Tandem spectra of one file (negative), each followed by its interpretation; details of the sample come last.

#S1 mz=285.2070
59.014:100[C2H3O2-] 83.054:17 100.960:18 121.030:30[C7H5O2-] 225.982:20 285.208:62[C16H29O4- precursor]
Ion formula C16H29O4-; adduct and structure open. (p = 0.97). RT 1243 s. Energy setting: 30.

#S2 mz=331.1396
59.014:100[C2H3O2-] 168.880:13 248.285:13 271.118:16[C13H19O6- (C2H4O2 lost)]
Ion formula C15H23O8-; adduct and structure open. (p = 0.98). RT 1243 s. Energy setting: 30.

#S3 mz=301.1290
59.014:75[C2H3O2-] 121.029:100[C7H5O2-] 241.112:18 249.081:20 272.033:18
Ion formula C14H21O7-; adduct and structure open. (p = 0.96). RT 1244 s. Energy setting: 30.

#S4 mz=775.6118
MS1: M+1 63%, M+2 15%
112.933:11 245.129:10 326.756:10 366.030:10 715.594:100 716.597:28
Unknown. RT 1245 s. Energy setting: 30.

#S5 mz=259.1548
57.948:19 59.014:34[C2H3O2-] 87.009:52[C3H3O3-] 111.083:19 121.030:100[C7H5O2-] 132.001:21 133.034:17 191.097:19 259.153:39[C13H23O5- precursor]
Ion formula C13H23O5-; adduct and structure open. (p = 0.99). RT 1245 s. Energy setting: 30.

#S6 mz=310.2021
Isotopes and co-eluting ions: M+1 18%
98.025:100[C4H4NO2-] 248.202:20[C16H26NO- (CH2O3 lost)] 266.214:12 280.006:11
Ion formula C17H28NO4-; adduct and structure open. (p = 0.91). RT 1245 s. Energy setting: 30.

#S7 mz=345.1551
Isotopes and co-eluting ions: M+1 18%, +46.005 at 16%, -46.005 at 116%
59.014:100[C2H3O2-] 73.029:29[C3H5O2-] 87.009:29[C3H3O3-] 113.061:33[C6H9O2-] 139.098:27
Ion formula C16H25O8-; adduct and structure open. (p = 1.00). RT 1246 s. Energy setting: 30.

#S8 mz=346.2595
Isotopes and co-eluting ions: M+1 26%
59.014:100[C2H3O2-] 198.808:13 199.151:14 235.228:17 247.144:16
Ion formula C18H36NO5-; adduct and structure open. (p = 0.97). RT 1246 s. Energy setting: 30.

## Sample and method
Mass spectrometer: Thermo Orbitrap ID-X Tribrid
Run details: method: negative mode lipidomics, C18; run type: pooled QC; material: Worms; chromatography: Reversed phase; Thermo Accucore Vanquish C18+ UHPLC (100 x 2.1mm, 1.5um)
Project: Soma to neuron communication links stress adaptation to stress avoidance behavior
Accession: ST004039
